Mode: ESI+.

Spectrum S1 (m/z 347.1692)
(85.0269,59) C4H5O2+ / (93.0681,305) C7H9+ / (95.0103,71) C5H3O2+ / (95.0844,145) C7H11+ / (107.0840,601) C8H11+ / (108.0864,90) / (113.0206,81) C5H5O3+ / (135.1156,999) C10H15+ / (136.1187,77) / (139.0741,49) C8H11O2+ / (141.0169,468) C6H5O4+ / (142.0184,47) / (143.0828,68) C11H11+ / (153.1254,297) C10H17O+ / (159.0271,64) C6H7O5+ / (227.0583,129) / (245.0694,81) / (263.0776,82)
Interpretation: C16H27O8+; most likely C16H26O8 as [M+H]+. No structure assigned. Observed at 3.5 min.

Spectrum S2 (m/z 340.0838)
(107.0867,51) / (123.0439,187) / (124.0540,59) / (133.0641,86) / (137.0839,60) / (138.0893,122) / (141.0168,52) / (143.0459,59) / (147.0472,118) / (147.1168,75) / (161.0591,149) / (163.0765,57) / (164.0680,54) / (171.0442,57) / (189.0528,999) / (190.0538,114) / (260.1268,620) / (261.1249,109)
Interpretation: No annotation. Observed at 3.6 min.

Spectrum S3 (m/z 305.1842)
(85.0285,115) C4H5O2+ / (105.0677,85) C8H9+ / (108.0800,228) C7H10N+ / (121.0898,96) / (124.0742,180) C7H10NO+ / (138.0899,240) C8H12NO+ / (147.1153,165) C11H15+ / (159.0279,158) / (165.1267,79) C11H17O+ / (166.0850,182) C9H12NO2+ / (167.1037,104) C10H15O2+ / (177.0894,62) C11H13O2+ / (180.1008,999) C10H14NO2+ / (181.0998,146) C14H13+ / (185.1341,79) / (193.1200,75) C12H17O2+ / (211.1446,62) / (245.1649,269) C15H21N2O+
Interpretation: Ion formula C17H25N2O3+; adduct and structure open. Observed at 3.7 min.

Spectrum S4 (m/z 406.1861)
(123.0455,51) / (149.1327,66) C11H17+ / (152.1042,80) C9H14NO+ / (161.0568,121) C10H9O2+ / (171.0423,63) C11H7O2+ / (189.0528,619) C11H9O3+ / (190.0571,54) / (195.1364,49) C12H19O2+ / (274.1427,999) C16H20NO3+ / (275.1476,172) / (406.1859,77) C21H28NO7+ (precursor)
Interpretation: C21H28NO7+; most likely C21H27NO7 as [M+H]+. No structure assigned. Observed at 3.7 min.
Candidates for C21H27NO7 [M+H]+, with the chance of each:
- O=C(C=CC=Cc1ccc(OC2OCC(O)C(O)C2O)c(O)c1)N1CCCCC1 (in silico) 0.09
- O=C(C=CC=Cc1ccc(O)c(OC2OCC(O)C(O)C2O)c1)N1CCCCC1 (in silico) 0.08
- not listed 0.83

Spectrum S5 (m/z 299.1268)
(95.0473,42) / (105.0692,110) C8H9+ / (107.0477,999) C7H7O+ / (108.0512,80) / (121.0614,83) / (131.0465,46) C9H7O+ / (133.0624,750) C9H9O+ / (134.0664,98) / (145.0631,267) C10H9O+ / (155.0606,46) / (159.0795,77) C11H11O+ / (202.0800,44) / (245.0988,59) / (263.1069,60) C18H15O2+
Interpretation: Formula C18H18O4, ion [M+H]+. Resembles Enterolactone (c1(CC2COC(=O)C2Cc2cccc(O)c2)cccc(O)c1) but not peak for peak; possibly an isomer. (Lignans, neolignans and related compounds > Furanoid lignans). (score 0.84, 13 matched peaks). Observed at 3.7 min.

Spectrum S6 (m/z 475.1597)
(105.0707,72) C8H9+ / (107.0475,800) C7H7O+ / (108.0531,87) / (133.0629,999) C9H9O+ / (134.0665,150) / (145.0650,171) C10H9O+ / (147.0765,81) / (149.0596,92) C9H9O2+ / (159.0784,213) C11H11O+ / (187.0743,66) C12H11O2+ / (245.0952,124) C18H13O+ / (253.1223,130) C17H17O2+ / (263.1045,390) C18H15O2+ / (265.0965,64) C21H13+ / (281.1154,527) C18H17O3+ / (282.1164,174) / (297.1647,131) / (299.1272,280) C18H19O4+
Interpretation: C24H27O10+; most likely C24H26O10 as [M+H]+. No structure assigned. Class: Lignan glycosides. Observed at 3.7 min.
Candidates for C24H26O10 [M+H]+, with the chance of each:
- Enterolactone 3''-glucuronide, O=C1OCC(Cc2cccc(OC3OC(C(=O)O)C(O)C(O)C3O)c2)C1Cc1cccc(O)c1 0.36
- Enterolactone 3'-glucuronide, O=C1OCC(Cc2cccc(O)c2)C1Cc1cccc(OC2OC(C(=O)O)C(O)C(O)C2O)c1 0.32
- not listed 0.32

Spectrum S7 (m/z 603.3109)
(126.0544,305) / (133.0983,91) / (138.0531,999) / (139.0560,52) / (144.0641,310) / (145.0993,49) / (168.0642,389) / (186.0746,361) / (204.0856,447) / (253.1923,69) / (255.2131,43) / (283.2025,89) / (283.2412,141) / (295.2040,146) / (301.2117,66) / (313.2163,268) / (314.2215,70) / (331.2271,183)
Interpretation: No annotation. Observed at 3.9 min.

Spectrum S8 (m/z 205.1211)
(79.0526,54) C6H7+ / (84.9596,65) / (91.0534,303) C7H7+ / (103.0522,100) C8H7+ / (105.0671,86) C8H9+ / (107.0470,763) C7H7O+ / (115.0523,165) C9H7+ / (116.0599,55) / (117.0680,999) C9H9+ / (118.0756,345) / (119.0835,365) C9H11+ / (130.0752,64) / (131.0851,268) C10H11+ / (135.0824,76) / (159.1156,386) C12H15+ / (163.0745,331) C10H11O2+ / (177.0862,65)
Interpretation: Ion formula C13H17O2+; adduct and structure open. Observed at 3.9 min.

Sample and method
Species: Homo sapiens
Instrument: maXis
Treatment: shipping simulation
Material: urine
Study: Urine Storage Study 5.16.22
